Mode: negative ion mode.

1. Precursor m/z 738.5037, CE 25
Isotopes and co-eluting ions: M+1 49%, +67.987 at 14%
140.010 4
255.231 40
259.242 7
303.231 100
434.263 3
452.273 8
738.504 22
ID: PE 16:0_20:4, C41H74NO8P, [M-H]-; phosphatidylethanolamine by its class-specific fragments. Double-bond positions are not determined. Retention 9.5 min.
Peak assignments: 140.010 C2H7NO4P- | 255.231 C16H31O2- | 259.242 C19H31- | 303.231 C20H31O2- | 738.504 precursor

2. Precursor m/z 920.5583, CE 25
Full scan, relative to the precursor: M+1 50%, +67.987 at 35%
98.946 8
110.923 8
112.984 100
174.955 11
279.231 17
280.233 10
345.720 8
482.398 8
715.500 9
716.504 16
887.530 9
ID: The ion is C48H84NNaO12P-. Another ion of the same compound would help confirm this. Confidence 0.91. Retention 9.6 min.
Peak assignments: 112.984 C2H2NaO4- | 279.231 C18H31O2-

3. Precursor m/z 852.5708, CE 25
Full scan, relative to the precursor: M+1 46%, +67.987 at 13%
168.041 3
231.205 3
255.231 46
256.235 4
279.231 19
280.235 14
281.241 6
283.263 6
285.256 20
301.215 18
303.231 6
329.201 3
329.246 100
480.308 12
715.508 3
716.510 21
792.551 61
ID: [M+HCOO]- of PC 16:0_22:5, C46H82NO8P (rule-based lipid annotation). Retention 9.6 min.
Peak assignments: 255.231 C16H31O2- | 279.231 C18H31O2- | 285.256 C21H33- | 301.215 C20H29O2- | 303.231 C20H31O2- | 329.246 C22H33O2- | 792.551 C45H79NO8P-

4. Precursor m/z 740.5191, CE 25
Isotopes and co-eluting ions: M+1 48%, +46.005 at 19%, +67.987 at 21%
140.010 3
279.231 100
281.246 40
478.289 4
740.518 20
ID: [M-H]- of PE 18:1_18:2, C41H76NO8P (rule-based lipid annotation). Retention 9.6 min.
Peak assignments: 279.231 C18H31O2- | 281.246 C18H33O2- | 478.289 C23H45NO7P- | 740.518 precursor

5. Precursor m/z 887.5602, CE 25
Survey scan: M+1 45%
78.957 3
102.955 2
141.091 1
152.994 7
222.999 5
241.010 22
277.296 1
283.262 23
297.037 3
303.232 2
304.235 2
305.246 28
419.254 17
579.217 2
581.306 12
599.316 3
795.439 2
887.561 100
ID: [M-H]- of PI 18:0_20:3, C47H85O13P (rule-based lipid annotation). Retention 9.6 min.
Peak assignments: 141.091 C8H13O2- | 222.999 C6H8O7P- | 241.010 C6H10O8P- | 283.262 C18H35O2- | 297.037 C16H9O6- | 305.246 C20H33O2- | 419.254 C21H40O6P- | 579.217 C25H40O13P- | 581.306 C27H50O11P- | 599.316 C27H52O12P- | 887.561 precursor

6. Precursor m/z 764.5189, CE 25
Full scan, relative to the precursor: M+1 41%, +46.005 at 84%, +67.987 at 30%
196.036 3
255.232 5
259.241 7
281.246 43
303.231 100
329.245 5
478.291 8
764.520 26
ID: Fragments are those of a phosphatidylethanolamine. Mass fits PE 18:1_20:4, C43H76NO8P, as [M-H]-. Retention 9.6 min.
Peak assignments: 259.241 C19H31- | 281.246 C18H33O2- | 303.231 C20H31O2- | 329.245 C22H33O2- | 478.291 C23H45NO7P- | 764.520 precursor

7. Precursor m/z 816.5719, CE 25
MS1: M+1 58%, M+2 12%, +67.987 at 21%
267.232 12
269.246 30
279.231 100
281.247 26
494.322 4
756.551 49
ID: Lipid: PC 35:2 (C43H82NO8P, [M+HCOO]-). Retention 9.7 min.
Peak assignments: 267.232 C17H31O2- | 269.246 C17H33O2- | 279.231 C18H31O2- | 281.247 C18H33O2- | 494.322 C24H49NO7P-

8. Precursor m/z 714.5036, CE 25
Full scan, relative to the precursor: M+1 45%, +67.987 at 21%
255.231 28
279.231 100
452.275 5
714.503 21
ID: Ion C39H73NO8P-, likely [M-H]- of C39H74NO8P; structure open. Likely class: Glycerophospholipids. Confidence 0.99. Retention 9.7 min.
Peak assignments: 255.231 C16H31O2- | 279.231 C18H31O2- | 452.275 C21H43NO7P- | 714.503 precursor

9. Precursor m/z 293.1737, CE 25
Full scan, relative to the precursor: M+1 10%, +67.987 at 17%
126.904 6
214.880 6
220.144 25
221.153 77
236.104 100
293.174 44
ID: Ion C17H25O4-, likely [M-H]- of C17H26O4; structure open. Confidence 0.98. Retention 9.7 min.
Structure candidates for C17H26O4 [M-H]-, most likely first: CC(C)(C)C1=CC(O)(CCC(=O)O)C=C(C(C)(C)C)C1=O: 37% | CCOC(=O)C1=CC(O)(C(C)(C)C)C(=O)C(C(C)(C)C)=C1: 4% | (3,5-ditert-butyl-4-hydroxyphenyl) 3-hydroxypropanoate, CC(C)(C)c1cc(OC(=O)CCO)cc(C(C)(C)C)c1O: 4% | something else: 55%
Peak assignments: 220.144 C14H20O2-• | 221.153 C14H21O2- | 236.104 C13H16O4-• | 293.174 precursor

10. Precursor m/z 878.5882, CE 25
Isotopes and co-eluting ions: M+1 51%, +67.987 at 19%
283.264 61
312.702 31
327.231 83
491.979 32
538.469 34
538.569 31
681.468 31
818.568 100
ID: Level 3: PC 18:0_22:6 | C48H84NO8P | [M+HCOO]-. Retention 9.8 min.
Peak assignments: 327.231 C22H31O2- | 681.468 C42H65O7-

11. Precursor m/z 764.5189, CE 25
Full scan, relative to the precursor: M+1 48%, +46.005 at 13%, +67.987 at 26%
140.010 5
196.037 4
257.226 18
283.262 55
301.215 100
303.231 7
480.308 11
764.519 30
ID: Level 3: PE 18:0_20:5 | C43H76NO8P | [M-H]-. Retention 9.8 min.
Peak assignments: 140.010 C2H7NO4P- | 257.226 C19H29- | 283.262 C18H35O2- | 301.215 C20H29O2- | 303.231 C20H31O2- | 764.519 precursor

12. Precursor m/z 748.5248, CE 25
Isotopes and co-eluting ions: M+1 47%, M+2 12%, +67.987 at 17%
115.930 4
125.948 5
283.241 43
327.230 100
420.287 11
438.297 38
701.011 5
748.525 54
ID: Ion C43H75NO7P-, likely [M-H]- of C43H76NO7P; structure open. Confidence 0.99. Retention 9.8 min.
Peak assignments: 283.241 C21H31- | 327.230 C22H31O2- | 438.297 C28H40NO3- | 748.525 precursor

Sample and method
Organism: Mus musculus
Acquired on: Thermo Q Exactive Plus Orbitrap
Preparation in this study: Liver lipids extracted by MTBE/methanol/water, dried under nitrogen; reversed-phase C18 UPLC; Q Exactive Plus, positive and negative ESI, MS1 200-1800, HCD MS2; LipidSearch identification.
Sample metadata: method: negative mode, reversed phase C18; treatment: normal diet; genotype: LBP overexpression knock-in (LBP KI/KI); material: liver; time: 16 weeks
Project: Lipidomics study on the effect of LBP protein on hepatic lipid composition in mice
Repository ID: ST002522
